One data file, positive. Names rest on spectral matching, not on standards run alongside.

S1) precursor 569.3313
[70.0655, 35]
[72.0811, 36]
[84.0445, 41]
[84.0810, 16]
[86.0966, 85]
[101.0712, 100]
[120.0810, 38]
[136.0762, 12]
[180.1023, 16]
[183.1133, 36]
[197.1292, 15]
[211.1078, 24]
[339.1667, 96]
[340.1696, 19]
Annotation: C26H45N6O8+; most likely C26H44N6O8 as [M+H]+. No structure assigned. Estimated probability 0.90. Elutes at 180 s.
Ranked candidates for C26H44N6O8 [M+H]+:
- CCC(C)C(NC(=O)C(CCC(N)=O)NC(=O)C(NC(=O)C1CCC(=O)N1)C(C)C)C(=O)NC(C(=O)O)C(C)C (in silico), p=0.06
- CC(C)CC(NC(=O)C(CCC(N)=O)NC(=O)C(NC(=O)C1CCC(=O)N1)C(C)C)C(=O)NC(C(=O)O)C(C)C (in silico), p=0.05
- not listed, p=0.89
Assigned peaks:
- 339.1667 C15H23N4O5+
- 211.1078 C10H15N2O3+
- 197.1292 C10H17N2O2+
- 183.1133 C9H15N2O2+
- 180.1023 C10H14NO2+
- 136.0762 C8H10NO+
- 120.0810 C8H10N+
- 101.0712 C4H9N2O+
- 86.0966 C5H12N+
- 84.0810 C5H10N+
- 84.0445 C4H6NO+
- 72.0811 C4H10N+
- 70.0655 C4H8N+

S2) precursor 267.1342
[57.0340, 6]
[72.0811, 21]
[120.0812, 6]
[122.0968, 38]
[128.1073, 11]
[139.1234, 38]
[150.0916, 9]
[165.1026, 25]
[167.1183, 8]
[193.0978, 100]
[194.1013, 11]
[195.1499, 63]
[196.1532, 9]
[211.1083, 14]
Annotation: Tentative composition C13H19N2O4+. Estimated probability 0.57. Elutes at 182 s.
Assigned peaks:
- 211.1083 C10H15N2O3+ loss of C3H4O
- 195.1499 C11H19N2O+ loss of C2O3
- 193.0978 C10H13N2O2+ loss of C3H6O2
- 167.1183 C9H15N2O+
- 165.1026 C9H13N2O+
- 150.0916 C9H12NO+
- 139.1234 C8H15N2+
- 128.1073 C7H14NO+
- 122.0968 C8H12N+
- 120.0812 C8H10N+
- 72.0811 C4H10N+
- 57.0340 C3H5O+

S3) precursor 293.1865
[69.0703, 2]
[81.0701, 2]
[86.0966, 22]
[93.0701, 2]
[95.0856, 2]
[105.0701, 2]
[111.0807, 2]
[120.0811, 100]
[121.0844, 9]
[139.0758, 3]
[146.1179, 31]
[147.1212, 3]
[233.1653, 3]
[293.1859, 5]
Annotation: C16H25N2O3+; most likely C16H24N2O3 as [M+H]+. No structure assigned. Likely class: Carboxylic acids and derivatives. Estimated probability 0.97. Elutes at 182 s.
Ranked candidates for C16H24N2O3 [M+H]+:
- COC(=O)C(CC(C)C)NC(=O)C(N)Cc1ccccc1, p=0.46
- COC(=O)C(Cc1ccccc1)NC(=O)C(N)CC(C)C, p=0.07
- CCC(C)C(NC(=O)C(N)Cc1ccccc1)C(=O)OC (in silico), p=0.03
- not listed, p=0.44
Assigned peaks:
- 293.1859 precursor
- 146.1179 C7H16NO2+
- 120.0811 C8H10N+
- 86.0966 C5H12N+

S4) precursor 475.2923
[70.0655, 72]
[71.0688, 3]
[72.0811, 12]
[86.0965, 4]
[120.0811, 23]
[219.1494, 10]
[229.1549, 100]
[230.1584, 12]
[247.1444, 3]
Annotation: Composition C25H39N4O5+; not identified further. Likely class: Polypeptides. Estimated probability 1.00. Elutes at 183 s.
Assigned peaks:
- 229.1549 C11H21N2O3+
- 219.1494 C13H19N2O+
- 120.0811 C8H10N+
- 86.0965 C5H12N+
- 72.0811 C4H10N+
- 70.0655 C4H8N+

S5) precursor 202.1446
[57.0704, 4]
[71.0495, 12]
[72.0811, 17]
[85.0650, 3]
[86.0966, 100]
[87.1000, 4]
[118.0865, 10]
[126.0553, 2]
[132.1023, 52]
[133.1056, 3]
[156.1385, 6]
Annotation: C10H20NO3+; most likely C10H19NO3 as [M+H]+. No structure assigned. Estimated probability 0.97. Elutes at 188 s.
Assigned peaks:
- 156.1385 C9H18NO+ loss of CH2O2
- 132.1023 C6H14NO2+ loss of C4H6O
- 118.0865 C5H12NO2+ loss of C5H8O
- 86.0966 C5H12N+
- 72.0811 C4H10N+
- 71.0495 C4H7O+

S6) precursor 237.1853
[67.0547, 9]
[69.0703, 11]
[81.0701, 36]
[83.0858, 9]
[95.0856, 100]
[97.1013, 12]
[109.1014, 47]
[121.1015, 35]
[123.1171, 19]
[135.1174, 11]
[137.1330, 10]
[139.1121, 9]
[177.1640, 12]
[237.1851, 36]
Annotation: C15H25O2+; most likely C15H24O2 as [M+H]+. No structure assigned. Estimated probability 0.87. Elutes at 190 s.
Assigned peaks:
- 237.1851 precursor
- 177.1640 C13H21+ loss of C2H4O2
- 139.1121 C9H15O+ loss of C6H10O
- 137.1330 C10H17+
- 135.1174 C10H15+
- 123.1171 C9H15+
- 121.1015 C9H13+
- 109.1014 C8H13+
- 97.1013 C7H13+
- 95.0856 C7H11+
- 83.0858 C6H11+
- 81.0701 C6H9+
- 69.0703 C5H9+
- 67.0547 C5H7+

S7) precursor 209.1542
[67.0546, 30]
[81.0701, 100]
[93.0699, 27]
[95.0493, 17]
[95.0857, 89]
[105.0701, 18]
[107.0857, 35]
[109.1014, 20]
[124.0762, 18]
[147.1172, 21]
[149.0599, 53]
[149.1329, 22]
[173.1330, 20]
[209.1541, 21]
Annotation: Composition C13H21O2+; not identified further. Estimated probability 1.00. Elutes at 191 s.
Assigned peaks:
- 209.1541 precursor
- 173.1330 C13H17+ loss of 2 H2O
- 149.1329 C11H17+ loss of C2H4O2
- 147.1172 C11H15+ loss of C2H6O2
- 109.1014 C8H13+
- 107.0857 C8H11+
- 105.0701 C8H9+
- 95.0857 C7H11+
- 95.0493 C6H7O+
- 93.0699 C7H9+
- 81.0701 C6H9+
- 67.0546 C5H7+

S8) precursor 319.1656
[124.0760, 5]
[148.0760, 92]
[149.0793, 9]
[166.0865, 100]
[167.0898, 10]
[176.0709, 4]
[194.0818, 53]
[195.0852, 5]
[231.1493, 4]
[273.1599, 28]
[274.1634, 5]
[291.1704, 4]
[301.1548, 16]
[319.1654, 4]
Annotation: Composition C17H23N2O4+; not identified further. Estimated probability 1.00. Elutes at 192 s.
Assigned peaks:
- 319.1654 precursor
- 301.1548 C17H21N2O3+ loss of H2O
- 273.1599 C16H21N2O2+ loss of CH2O2
- 194.0818 C10H12NO3+
- 166.0865 C9H12NO2+
- 148.0760 C9H10NO+
- 124.0760 C7H10NO+

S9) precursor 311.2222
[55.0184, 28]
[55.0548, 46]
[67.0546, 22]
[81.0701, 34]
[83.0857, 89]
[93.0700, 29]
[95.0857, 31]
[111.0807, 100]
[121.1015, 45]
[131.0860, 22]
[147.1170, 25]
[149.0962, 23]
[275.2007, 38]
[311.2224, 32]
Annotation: Composition C18H31O4+; not identified further. Estimated probability 0.99. Elutes at 192 s.
Assigned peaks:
- 311.2224 precursor
- 275.2007 C18H27O2+ loss of 2 H2O
- 149.0962 C10H13O+
- 147.1170 C11H15+
- 131.0860 C10H11+
- 121.1015 C9H13+
- 111.0807 C7H11O+
- 95.0857 C7H11+
- 93.0700 C7H9+
- 83.0857 C6H11+
- 81.0701 C6H9+
- 67.0546 C5H7+
- 55.0548 C4H7+
- 55.0184 C3H3O+

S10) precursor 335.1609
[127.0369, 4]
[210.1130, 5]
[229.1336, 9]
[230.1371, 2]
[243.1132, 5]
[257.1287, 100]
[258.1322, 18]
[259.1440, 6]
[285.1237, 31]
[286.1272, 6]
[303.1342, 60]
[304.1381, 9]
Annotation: C17H23N2O5+; most likely C17H22N2O5 as [M+H]+. No structure assigned. Estimated probability 0.99. Elutes at 193 s.
Assigned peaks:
- 303.1342 C16H19N2O4+ loss of CH4O
- 285.1237 C16H17N2O3+ loss of CH6O2
- 259.1440 C15H19N2O2+ loss of C2H4O3
- 257.1287 C15H17N2O2+ loss of C2H6O3
- 243.1132 C14H15N2O2+ loss of C3H8O3
- 229.1336 C14H17N2O+
- 210.1130 C11H16NO3+

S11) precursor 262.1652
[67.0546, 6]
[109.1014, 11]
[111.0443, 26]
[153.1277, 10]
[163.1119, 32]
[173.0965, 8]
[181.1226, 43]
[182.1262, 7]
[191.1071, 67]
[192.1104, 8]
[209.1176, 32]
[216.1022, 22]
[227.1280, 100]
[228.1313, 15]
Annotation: C12H24NO5+; most likely C12H20O5 as [M+NH4]+. No structure assigned. Estimated probability 0.99. Elutes at 194 s.
Ranked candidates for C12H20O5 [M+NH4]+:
- 4-Oxododecanedioic acid, O=C(O)CCCCCCCC(=O)CCC(=O)O, p=0.30
- 6-Oxododecanedioic acid, O=C(O)CCCCCC(=O)CCCCC(=O)O, p=0.04
- not listed, p=0.66
Assigned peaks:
- 227.1280 C12H19O4+ loss of H2O + NH3
- 209.1176 C12H17O3+ loss of 2 H2O + NH3
- 191.1071 C12H15O2+ loss of H9NO3
- 181.1226 C11H17O2+ loss of CH7NO3
- 173.0965 C12H13O+ loss of H11NO4
- 163.1119 C11H15O+ loss of CH9NO4
- 153.1277 C10H17O+
- 111.0443 C6H7O2+
- 109.1014 C8H13+
- 67.0546 C5H7+

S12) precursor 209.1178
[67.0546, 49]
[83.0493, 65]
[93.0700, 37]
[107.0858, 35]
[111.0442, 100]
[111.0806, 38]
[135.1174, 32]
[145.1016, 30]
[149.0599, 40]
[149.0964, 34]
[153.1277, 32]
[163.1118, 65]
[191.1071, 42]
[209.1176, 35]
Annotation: Composition C12H17O3+; not identified further. May be an in-source fragment. Estimated probability 1.00. Elutes at 195 s.
Assigned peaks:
- 209.1176 precursor
- 191.1071 C12H15O2+ loss of H2O
- 163.1118 C11H15O+ loss of CH2O2
- 153.1277 C10H17O+ loss of C2O2
- 149.0964 C10H13O+ loss of C2H4O2
- 149.0599 C9H9O2+ loss of C3H8O
- 145.1016 C11H13+ loss of CH2O2 + H2O
- 135.1174 C10H15+ loss of C2H2O3
- 111.0806 C7H11O+ loss of C5H6O2
- 111.0442 C6H7O2+ loss of C6H10O
- 107.0858 C8H11+
- 93.0700 C7H9+
- 83.0493 C5H7O+
- 67.0546 C5H7+

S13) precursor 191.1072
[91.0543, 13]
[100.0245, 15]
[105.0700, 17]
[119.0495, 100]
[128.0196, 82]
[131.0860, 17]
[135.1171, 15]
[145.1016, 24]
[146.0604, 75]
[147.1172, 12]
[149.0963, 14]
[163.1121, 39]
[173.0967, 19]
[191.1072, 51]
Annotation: Composition C12H15O2+; not identified further. Estimated probability 0.98. Elutes at 195 s.
Assigned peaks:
- 191.1072 precursor
- 173.0967 C12H13O+ loss of H2O
- 163.1121 C11H15O+ loss of CO
- 149.0963 C10H13O+ loss of C2H2O
- 147.1172 C11H15+ loss of CO2
- 145.1016 C11H13+ loss of CH2O2
- 135.1171 C10H15+ loss of C2O2
- 131.0860 C10H11+ loss of C2H4O2
- 119.0495 C8H7O+ loss of C4H8O
- 105.0700 C8H9+ loss of C4H6O2
- 91.0543 C7H7+

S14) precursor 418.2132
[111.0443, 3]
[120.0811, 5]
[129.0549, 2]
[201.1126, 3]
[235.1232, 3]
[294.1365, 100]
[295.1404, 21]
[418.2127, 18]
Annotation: No annotation. Elutes at 196 s.

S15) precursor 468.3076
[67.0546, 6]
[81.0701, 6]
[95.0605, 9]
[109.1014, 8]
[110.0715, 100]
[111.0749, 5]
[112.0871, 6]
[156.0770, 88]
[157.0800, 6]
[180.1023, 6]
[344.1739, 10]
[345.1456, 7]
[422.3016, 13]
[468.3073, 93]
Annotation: C24H42N3O6+; most likely C24H41N3O6 as [M+H]+. No structure assigned. Estimated probability 0.93. Elutes at 197 s.
Assigned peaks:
- 468.3073 precursor
- 422.3016 C23H40N3O4+ loss of CH2O2
- 180.1023 C10H14NO2+
- 156.0770 C6H10N3O2+
- 112.0871 C5H10N3+
- 110.0715 C5H8N3+
- 109.1014 C8H13+
- 95.0605 C5H7N2+
- 81.0701 C6H9+
- 67.0546 C5H7+

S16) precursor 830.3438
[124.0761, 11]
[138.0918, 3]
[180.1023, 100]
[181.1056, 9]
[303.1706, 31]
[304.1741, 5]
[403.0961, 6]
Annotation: Not annotated. Elutes at 198 s.

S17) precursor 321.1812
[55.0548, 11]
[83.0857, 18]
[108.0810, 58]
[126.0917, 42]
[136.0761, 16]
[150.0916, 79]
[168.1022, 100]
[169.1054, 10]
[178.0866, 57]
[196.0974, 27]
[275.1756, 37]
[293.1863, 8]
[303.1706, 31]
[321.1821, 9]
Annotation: C17H25N2O4+; most likely C17H24N2O4 as [M+H]+. No structure assigned. Estimated probability 0.92. Elutes at 199 s.
Assigned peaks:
- 321.1821 precursor
- 303.1706 C17H23N2O3+ loss of H2O
- 293.1863 C16H25N2O3+ loss of CO
- 275.1756 C16H23N2O2+ loss of CH2O2
- 196.0974 C10H14NO3+
- 178.0866 C10H12NO2+
- 168.1022 C9H14NO2+
- 150.0916 C9H12NO+
- 136.0761 C8H10NO+
- 126.0917 C7H12NO+
- 108.0810 C7H10N+
- 83.0857 C6H11+
- 55.0548 C4H7+

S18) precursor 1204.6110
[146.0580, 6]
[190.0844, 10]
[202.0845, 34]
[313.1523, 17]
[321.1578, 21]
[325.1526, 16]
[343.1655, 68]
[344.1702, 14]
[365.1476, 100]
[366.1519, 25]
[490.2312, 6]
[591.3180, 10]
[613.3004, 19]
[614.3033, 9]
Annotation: Unassigned. Elutes at 201 s.

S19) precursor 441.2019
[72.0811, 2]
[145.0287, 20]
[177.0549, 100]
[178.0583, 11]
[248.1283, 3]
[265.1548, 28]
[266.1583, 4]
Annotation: C24H28N2O6, seen as [M+H]+. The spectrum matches Diferuloyl putrescine, COc1cc(C=CC(=O)NCCCCNC(=O)C=Cc2ccc(O)c(OC)c2)ccc1O (MSI level 2). Elutes at 202 s.
Assigned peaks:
- 265.1548 C14H21N2O3+ (*NCCCCNC(=O)C=Cc1ccc(O)c(OC)c1)
- 248.1283 C14H18NO3+ (*CCCCNC(=O)C=Cc1ccc(O)c(OC)c1)
- 177.0549 C10H9O3+ feruloyl acylium
- 145.0287 C9H5O2+

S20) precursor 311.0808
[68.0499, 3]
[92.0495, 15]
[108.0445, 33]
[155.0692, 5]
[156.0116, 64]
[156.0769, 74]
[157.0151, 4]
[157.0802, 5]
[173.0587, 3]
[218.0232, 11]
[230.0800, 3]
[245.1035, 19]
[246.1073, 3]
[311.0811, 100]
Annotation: Putatively Sulfadimethoxine (C12H14N4O4S, [M+H]+): COc1cc(NS(=O)(=O)c2ccc(N)cc2)nc(OC)n1 Could also be Sulfadoxine (COc1ncnc(NS(=O)(=O)c2ccc(N)cc2)c1OC). Elutes at 202 s.
Assigned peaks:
- 311.0811 precursor
- 245.1035 C12H13N4O2+ loss of H2O2S
- 218.0232 C6H8N3O4S+ loss of C6H7N
- 156.0769 C6H10N3O2+
- 156.0116 C6H6NO2S+
- 108.0445 C6H6NO+
- 92.0495 C6H6N+

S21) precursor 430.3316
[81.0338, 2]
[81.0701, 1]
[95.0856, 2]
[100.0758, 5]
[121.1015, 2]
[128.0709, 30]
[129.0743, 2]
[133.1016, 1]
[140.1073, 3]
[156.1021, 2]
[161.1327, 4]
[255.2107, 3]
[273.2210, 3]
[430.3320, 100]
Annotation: Composition C27H44NO3+; not identified further. Estimated probability 1.00. Elutes at 203 s.
Assigned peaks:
- 430.3320 precursor
- 273.2210 C19H29O+
- 255.2107 C19H27+
- 161.1327 C12H17+
- 156.1021 C8H14NO2+
- 140.1073 C8H14NO+
- 133.1016 C10H13+
- 128.0709 C6H10NO2+
- 121.1015 C9H13+
- 100.0758 C5H10NO+
- 95.0856 C7H11+
- 81.0701 C6H9+
- 81.0338 C5H5O+

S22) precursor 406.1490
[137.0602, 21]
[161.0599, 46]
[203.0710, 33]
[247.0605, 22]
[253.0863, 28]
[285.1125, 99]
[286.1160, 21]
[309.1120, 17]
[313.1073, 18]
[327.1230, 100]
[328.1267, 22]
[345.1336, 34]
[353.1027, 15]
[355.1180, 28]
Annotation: C20H24NO8+; most likely C20H20O8 as [M+NH4]+. No structure assigned. Estimated probability 0.97. Elutes at 204 s.
Ranked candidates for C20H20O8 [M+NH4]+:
- COc1cc(C2Oc3c(OC)cc(CCC(=O)O)cc3C2C(=O)O)ccc1O (in silico), p=0.12
- COc1cc(C2OC(O)C3C(c4ccc(O)c(OC)c4)OC(=O)C23)ccc1O, p=0.04
- COc1cc(C2c3cc(O)c(OC)cc3C(CC(=O)O)C2C(=O)O)ccc1O, p=0.04
- not listed, p=0.80
Assigned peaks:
- 353.1027 C20H17O6+ loss of 2 H2O + NH3
- 345.1336 C19H21O6+ loss of CH3NO2
- 327.1230 C19H19O5+ loss of CH5NO3
- 313.1073 C18H17O5+ loss of C2H7NO3
- 309.1120 C19H17O4+ loss of CH7NO4
- 285.1125 C17H17O4+
- 253.0863 C16H13O3+
- 247.0605 C13H11O5+
- 203.0710 C12H11O3+
- 161.0599 C10H9O2+
- 137.0602 C8H9O2+

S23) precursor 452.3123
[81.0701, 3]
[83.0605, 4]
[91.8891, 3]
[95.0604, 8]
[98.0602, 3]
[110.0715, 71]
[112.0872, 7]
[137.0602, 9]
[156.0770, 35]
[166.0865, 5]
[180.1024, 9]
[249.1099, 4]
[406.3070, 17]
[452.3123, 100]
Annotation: C24H42N3O5+; most likely C24H41N3O5 as [M+H]+. No structure assigned. Estimated probability 0.82. Elutes at 209 s.
Ranked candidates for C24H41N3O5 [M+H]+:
- O=C(CCCCCCCC1OC1CCCCCCCCO)NC(Cc1cnc[nH]1)C(=O)O (in silico), p=0.08
- O=C(O)CCCCCCCCCCCCCCCCC(=O)NC(Cc1cnc[nH]1)C(=O)O (in silico), p=0.08
- not listed, p=0.84
Assigned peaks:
- 452.3123 precursor
- 406.3070 C23H40N3O3+ loss of CH2O2
- 180.1024 C10H14NO2+
- 166.0865 C9H12NO2+
- 156.0770 C6H10N3O2+
- 137.0602 C8H9O2+
- 112.0872 C5H10N3+
- 110.0715 C5H8N3+
- 98.0602 C5H8NO+
- 95.0604 C5H7N2+
- 83.0605 C4H7N2+
- 81.0701 C6H9+

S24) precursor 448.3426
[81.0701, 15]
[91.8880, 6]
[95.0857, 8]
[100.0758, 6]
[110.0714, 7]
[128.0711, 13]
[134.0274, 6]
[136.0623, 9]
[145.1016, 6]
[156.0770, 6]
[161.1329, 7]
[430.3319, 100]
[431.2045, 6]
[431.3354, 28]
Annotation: Composition C27H46NO4+; not identified further. Likely class: Steroids and steroid derivatives. Estimated probability 0.98. Elutes at 210 s.
Assigned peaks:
- 430.3319 C27H44NO3+ loss of H2O
- 161.1329 C12H17+
- 145.1016 C11H13+
- 128.0711 C6H10NO2+
- 100.0758 C5H10NO+
- 95.0857 C7H11+
- 81.0701 C6H9+

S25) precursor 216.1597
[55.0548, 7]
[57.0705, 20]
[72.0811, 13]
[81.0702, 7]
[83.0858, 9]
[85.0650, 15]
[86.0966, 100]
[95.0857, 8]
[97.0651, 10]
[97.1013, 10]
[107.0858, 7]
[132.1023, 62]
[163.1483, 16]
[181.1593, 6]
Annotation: C11H22NO3+; most likely C11H21NO3 as [M+H]+. No structure assigned. Estimated probability 0.99. Elutes at 214 s.
Assigned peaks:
- 132.1023 C6H14NO2+ loss of C5H8O
- 107.0858 C8H11+
- 97.1013 C7H13+
- 97.0651 C6H9O+
- 95.0857 C7H11+
- 86.0966 C5H12N+
- 85.0650 C5H9O+
- 83.0858 C6H11+
- 81.0702 C6H9+
- 72.0811 C4H10N+
- 57.0705 C4H9+
- 55.0548 C4H7+

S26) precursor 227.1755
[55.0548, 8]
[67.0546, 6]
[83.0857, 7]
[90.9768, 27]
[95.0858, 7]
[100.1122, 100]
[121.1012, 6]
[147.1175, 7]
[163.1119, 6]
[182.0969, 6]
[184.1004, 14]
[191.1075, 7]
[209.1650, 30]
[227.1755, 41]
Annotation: Composition C12H23N2O2+; not identified further. Estimated probability 0.90. Elutes at 215 s.
Assigned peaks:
- 227.1755 precursor
- 209.1650 C12H21N2O+ loss of H2O
- 163.1119 C11H15O+ loss of CH8N2O
- 147.1175 C11H15+ loss of CH8N2O2
- 121.1012 C9H13+
- 100.1122 C6H14N+
- 95.0858 C7H11+
- 83.0857 C6H11+
- 67.0546 C5H7+
- 55.0548 C4H7+

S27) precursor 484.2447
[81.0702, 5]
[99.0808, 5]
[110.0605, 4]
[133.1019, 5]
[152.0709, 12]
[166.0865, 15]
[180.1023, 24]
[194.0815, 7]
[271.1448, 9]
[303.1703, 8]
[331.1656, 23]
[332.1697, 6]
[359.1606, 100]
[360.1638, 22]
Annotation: C26H34N3O6+; most likely C26H33N3O6 as [M+H]+. No structure assigned. Estimated probability 0.92. Elutes at 223 s.
Assigned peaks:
- 359.1606 C19H23N2O5+
- 331.1656 C18H23N2O4+
- 303.1703 C17H23N2O3+
- 271.1448 C16H19N2O2+
- 194.0815 C10H12NO3+
- 180.1023 C10H14NO2+
- 166.0865 C9H12NO2+
- 152.0709 C8H10NO2+
- 133.1019 C10H13+
- 99.0808 C6H11O+
- 81.0702 C6H9+

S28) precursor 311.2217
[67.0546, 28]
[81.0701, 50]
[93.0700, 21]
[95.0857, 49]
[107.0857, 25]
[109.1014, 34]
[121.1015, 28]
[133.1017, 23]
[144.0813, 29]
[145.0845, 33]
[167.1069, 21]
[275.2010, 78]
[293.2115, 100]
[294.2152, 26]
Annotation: Composition C18H31O4+; not identified further. Estimated probability 1.00. Elutes at 225 s.
Assigned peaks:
- 293.2115 C18H29O3+ loss of H2O
- 275.2010 C18H27O2+ loss of 2 H2O
- 167.1069 C10H15O2+
- 133.1017 C10H13+
- 121.1015 C9H13+
- 109.1014 C8H13+
- 107.0857 C8H11+
- 95.0857 C7H11+
- 93.0700 C7H9+
- 81.0701 C6H9+
- 67.0546 C5H7+

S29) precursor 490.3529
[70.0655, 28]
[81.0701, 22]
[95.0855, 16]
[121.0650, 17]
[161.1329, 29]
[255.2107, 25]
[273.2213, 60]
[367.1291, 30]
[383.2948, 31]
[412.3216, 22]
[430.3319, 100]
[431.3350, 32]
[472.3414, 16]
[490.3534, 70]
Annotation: C29H48NO5+; most likely C29H47NO5 as [M+H]+. No structure assigned. Likely class: Steroids and steroid derivatives. Estimated probability 0.94. Elutes at 226 s.
Ranked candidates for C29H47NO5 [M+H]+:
- CC(=O)OC1CC(CO)CNC12OC1CC3C4CCC5CC(O)CCC5(C)C4CCC3(C)C1C2C (in silico), p=0.10
- not listed, p=0.90
Assigned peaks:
- 490.3534 precursor
- 472.3414 C29H46NO4+ loss of H2O
- 430.3319 C27H44NO3+ loss of C2H4O2
- 412.3216 C27H42NO2+ loss of C2H6O3
- 383.2948 C26H39O2+
- 273.2213 C19H29O+
- 255.2107 C19H27+
- 161.1329 C12H17+
- 121.0650 C8H9O+
- 95.0855 C7H11+
- 81.0701 C6H9+
- 70.0655 C4H8N+

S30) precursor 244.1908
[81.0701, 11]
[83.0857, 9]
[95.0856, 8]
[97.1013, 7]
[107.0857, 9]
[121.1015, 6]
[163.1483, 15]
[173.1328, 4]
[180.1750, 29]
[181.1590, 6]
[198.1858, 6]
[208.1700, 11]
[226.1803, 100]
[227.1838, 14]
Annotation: C13H26NO3+; most likely C13H25NO3 as [M+H]+. No structure assigned. Estimated probability 0.98. Elutes at 228 s.
Ranked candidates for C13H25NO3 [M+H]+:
- 13-amino-13-oxotridecanoic acid, NC(=O)CCCCCCCCCCCC(=O)O (in silico), p=0.21
- not listed, p=0.79
Assigned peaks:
- 226.1803 C13H24NO2+ loss of H2O
- 208.1700 C13H22NO+ loss of 2 H2O
- 198.1858 C12H24NO+ loss of CH2O2
- 181.1590 C12H21O+ loss of CH5NO2
- 180.1750 C12H22N+ loss of CH2O2 + H2O
- 173.1328 C13H17+ loss of H9NO3
- 163.1483 C12H19+ loss of CH7NO3
- 121.1015 C9H13+
- 107.0857 C8H11+
- 97.1013 C7H13+
- 95.0856 C7H11+
- 83.0857 C6H11+
- 81.0701 C6H9+

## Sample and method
Species: Homo sapiens
Mass spectrometer: Q Exactive
Preparation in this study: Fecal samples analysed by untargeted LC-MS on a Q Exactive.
Clinical group: inflammatory bowel disease
Material: feces
Data set: IBD Stool Samples Metabolomics
